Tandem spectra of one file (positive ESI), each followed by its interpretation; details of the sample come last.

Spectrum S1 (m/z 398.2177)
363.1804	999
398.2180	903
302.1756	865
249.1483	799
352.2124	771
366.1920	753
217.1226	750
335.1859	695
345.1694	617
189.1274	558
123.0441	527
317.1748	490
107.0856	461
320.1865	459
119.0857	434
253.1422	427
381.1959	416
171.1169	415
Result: The ion is C20H32NO7+. RT = 418 s.
Peak assignments: 107.0856 C8H11+; 119.0857 C9H11+; 123.0441 C7H7O2+; 171.1169 C13H15+; 189.1274 C13H17O+; 217.1226 C14H17O2+ loss of C6H15NO5; 249.1483 C15H21O3+ loss of C5H11NO4; 302.1756 C18H24NO3+ loss of C2H8O4; 317.1748 C19H25O4+ loss of CH7NO3; 320.1865 C18H26NO4+ loss of C2H6O3; 335.1859 C19H27O5+ loss of CH5NO2; 345.1694 C20H25O5+ loss of 2 H2O + NH3; 352.2124 C19H30NO5+ loss of CH2O2; 363.1804 C20H27O6+ loss of H2O + NH3; 366.1920 C19H28NO6+ loss of CH4O; 398.2180 C20H32NO7+ (precursor)

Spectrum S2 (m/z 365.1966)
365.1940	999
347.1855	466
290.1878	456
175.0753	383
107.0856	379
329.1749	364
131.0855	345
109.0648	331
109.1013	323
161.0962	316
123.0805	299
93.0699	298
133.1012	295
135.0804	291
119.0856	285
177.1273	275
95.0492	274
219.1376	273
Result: The ion is C20H29O6+. RT = 421 s.
Peak assignments: 93.0699 C7H9+; 95.0492 C6H7O+; 107.0856 C8H11+; 109.0648 C7H9O+; 109.1013 C8H13+; 119.0856 C9H11+; 131.0855 C10H11+; 135.0804 C9H11O+; 161.0962 C11H13O+; 175.0753 C11H11O2+ loss of C9H18O4; 177.1273 C12H17O+ loss of C8H12O5; 219.1376 C14H19O2+ loss of C6H10O4; 290.1878 C18H26O3+•; 329.1749 C20H25O4+ loss of 2 H2O; 347.1855 C20H27O5+ loss of H2O; 365.1940 C20H29O6+ (precursor)

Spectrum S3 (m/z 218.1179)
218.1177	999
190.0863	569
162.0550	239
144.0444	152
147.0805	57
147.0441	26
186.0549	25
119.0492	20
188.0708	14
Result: Ion C13H16NO2+, likely [M+H]+ of C13H15NO2; structure open. RT = 420 s.
Peak assignments: 144.0444 C9H6NO+ loss of C4H10O; 147.0441 C9H7O2+ loss of C4H9N; 147.0805 C10H11O+ loss of C3H5NO; 162.0550 C9H8NO2+ loss of C4H8; 190.0863 C11H12NO2+ loss of C2H4; 218.1177 C13H16NO2+ (precursor)
Possible structures for C13H15NO2 [M+H]+ (probability): 2,4-diethoxyquinoline, CCOc1cc(OCC)c2ccccc2n1: 0.22; something else: 0.78

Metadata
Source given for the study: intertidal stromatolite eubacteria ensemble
MS platform: Q Exactive
Sample metadata: method: C18 reverse phase, positive ESI, Q Exactive; material: pool water (dissolved organic matter); site: S7; setting: stromatolite barrage pool
Data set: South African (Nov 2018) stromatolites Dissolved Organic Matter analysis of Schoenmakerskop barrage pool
